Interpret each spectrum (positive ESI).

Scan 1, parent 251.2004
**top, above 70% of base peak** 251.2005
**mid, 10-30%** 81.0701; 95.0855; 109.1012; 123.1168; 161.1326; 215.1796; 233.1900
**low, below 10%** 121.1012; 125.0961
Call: Ion C16H27O2+, likely [M+H]+ of C16H26O2; structure open. (p = 0.94). Elutes at 3.7 min.
Ranked candidates for C16H26O2 [M+H]+: Sclareolide, CC1(C)CCCC2(C)C1CCC1(C)OC(=O)CC12: 0.22; other: 0.78
Assigned peaks: 81.0701: C6H9+; 95.0855: C7H11+; 109.1012: C8H13+; 121.1012: C9H13+; 123.1168: C9H15+; 125.0961: C8H13O+; 161.1326: C12H17+ loss of C4H10O2; 215.1796: C16H23+ loss of 2 H2O; 233.1900: C16H25O+ loss of H2O; 251.2005: precursor

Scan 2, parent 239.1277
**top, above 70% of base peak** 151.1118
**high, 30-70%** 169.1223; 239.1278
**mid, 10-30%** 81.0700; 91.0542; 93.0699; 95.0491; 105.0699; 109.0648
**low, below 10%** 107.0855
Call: Ion C13H19O4+, likely [M+H]+ of C13H18O4; structure open. (p = 0.70). Elutes at 3.8 min.
Assigned peaks: 81.0700: C6H9+; 91.0542: C7H7+; 93.0699: C7H9+; 95.0491: C6H7O+; 105.0699: C8H9+; 107.0855: C8H11+; 109.0648: C7H9O+; 151.1118: C10H15O+ loss of C3H4O3; 169.1223: C10H17O2+ loss of C3H2O2; 239.1278: precursor

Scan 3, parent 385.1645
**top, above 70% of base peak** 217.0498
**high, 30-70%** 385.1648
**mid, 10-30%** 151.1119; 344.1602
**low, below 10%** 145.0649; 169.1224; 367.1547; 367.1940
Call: Ion formula C22H25O6+; adduct and structure open. (p = 0.94). Elutes at 3.8 min.
Assigned peaks: 145.0649: C10H9O+; 151.1119: C10H15O+; 169.1224: C10H17O2+; 217.0498: C12H9O4+; 344.1602: C20H24O5+•; 367.1547: C22H23O5+ loss of H2O; 385.1648: precursor

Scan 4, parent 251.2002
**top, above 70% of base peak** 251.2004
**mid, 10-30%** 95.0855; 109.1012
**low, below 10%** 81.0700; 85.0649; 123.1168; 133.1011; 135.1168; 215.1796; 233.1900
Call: Ion formula C16H27O2+; adduct and structure open. Likely class: Fatty Acyls. (p = 1.00). Elutes at 3.9 min.
Assigned peaks: 81.0700: C6H9+; 85.0649: C5H9O+; 95.0855: C7H11+; 109.1012: C8H13+; 123.1168: C9H15+; 133.1011: C10H13+; 135.1168: C10H15+; 215.1796: C16H23+ loss of 2 H2O; 233.1900: C16H25O+ loss of H2O; 251.2004: precursor

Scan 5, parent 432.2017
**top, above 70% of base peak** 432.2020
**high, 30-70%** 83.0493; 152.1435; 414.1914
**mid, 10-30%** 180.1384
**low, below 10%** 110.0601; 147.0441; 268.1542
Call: Formula only (level 4): ion C23H30NO7+; adduct uncertain. Elutes at 4.0 min.
Assigned peaks: 83.0493: C5H7O+; 147.0441: C9H7O2+; 152.1435: C10H18N+; 180.1384: C11H18NO+; 268.1542: C14H22NO4+; 414.1914: C23H28NO6+ loss of H2O; 432.2020: precursor

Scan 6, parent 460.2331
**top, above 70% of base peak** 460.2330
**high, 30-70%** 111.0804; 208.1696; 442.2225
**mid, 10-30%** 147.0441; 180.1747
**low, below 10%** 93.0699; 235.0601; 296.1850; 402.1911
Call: C25H34NO7+ fits the precursor and fragments; [M+H]+ of C25H33NO7. Structure not assigned. Elutes at 4.4 min.
Assigned peaks: 93.0699: C7H9+; 111.0804: C7H11O+; 147.0441: C9H7O2+; 180.1747: C12H22N+; 208.1696: C13H22NO+; 235.0601: C12H11O5+; 296.1850: C16H26NO4+; 402.1911: C22H28NO6+ loss of C3H6O; 442.2225: C25H32NO6+ loss of H2O; 460.2330: precursor

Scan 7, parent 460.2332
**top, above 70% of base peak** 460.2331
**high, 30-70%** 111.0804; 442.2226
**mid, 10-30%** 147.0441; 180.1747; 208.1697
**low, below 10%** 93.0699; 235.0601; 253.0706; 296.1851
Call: Ion C25H34NO7+; neutral C25H33NO7, RDBE 10; structure open. Elutes at 4.4 min.
Assigned peaks: 93.0699: C7H9+; 111.0804: C7H11O+; 147.0441: C9H7O2+; 180.1747: C12H22N+; 208.1697: C13H22NO+; 235.0601: C12H11O5+; 253.0706: C12H13O6+; 296.1851: C16H26NO4+; 442.2226: C25H32NO6+ loss of H2O; 460.2331: precursor

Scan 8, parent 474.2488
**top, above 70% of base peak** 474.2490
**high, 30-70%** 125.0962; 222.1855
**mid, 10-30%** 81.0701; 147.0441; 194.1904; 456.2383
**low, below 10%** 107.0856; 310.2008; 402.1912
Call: Ion C26H36NO7+, likely [M+H]+ of C26H35NO7; structure open. (p = 0.74). Elutes at 4.7 min.
Assigned peaks: 81.0701: C6H9+; 107.0856: C8H11+; 125.0962: C8H13O+; 147.0441: C9H7O2+; 194.1904: C13H24N+; 222.1855: C14H24NO+; 310.2008: C17H28NO4+; 402.1912: C22H28NO6+ loss of C4H8O; 456.2383: C26H34NO6+ loss of H2O; 474.2490: precursor

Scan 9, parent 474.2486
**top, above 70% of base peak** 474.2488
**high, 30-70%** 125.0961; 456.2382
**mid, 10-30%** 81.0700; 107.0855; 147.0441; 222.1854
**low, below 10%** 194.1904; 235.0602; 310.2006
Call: Ion C26H36NO7+, likely [M+H]+ of C26H35NO7; structure open. (p = 0.73). Elutes at 4.8 min.
Assigned peaks: 81.0700: C6H9+; 107.0855: C8H11+; 125.0961: C8H13O+; 147.0441: C9H7O2+; 194.1904: C13H24N+; 222.1854: C14H24NO+; 235.0602: C12H11O5+; 310.2006: C17H28NO4+; 456.2382: C26H34NO6+ loss of H2O; 474.2488: precursor

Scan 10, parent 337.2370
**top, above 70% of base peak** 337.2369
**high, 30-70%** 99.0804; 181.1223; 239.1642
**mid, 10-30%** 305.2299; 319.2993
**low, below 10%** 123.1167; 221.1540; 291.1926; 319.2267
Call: Ion formula C20H33O4+; adduct and structure open. (p = 0.98). Elutes at 5.6 min.
Assigned peaks: 99.0804: C6H11O+; 123.1167: C9H15+; 181.1223: C11H17O2+; 221.1540: C14H21O2+; 239.1642: C14H23O3+ loss of C6H10O; 319.2267: C20H31O3+ loss of H2O; 337.2369: precursor

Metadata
Sample origin: Methylobacter tundripaludum
MS platform: Q-Exactive
Preparation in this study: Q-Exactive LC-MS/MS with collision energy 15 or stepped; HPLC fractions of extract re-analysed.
Run details: method: collision energy 15
Project: Methylobacter Natural Product Discovery
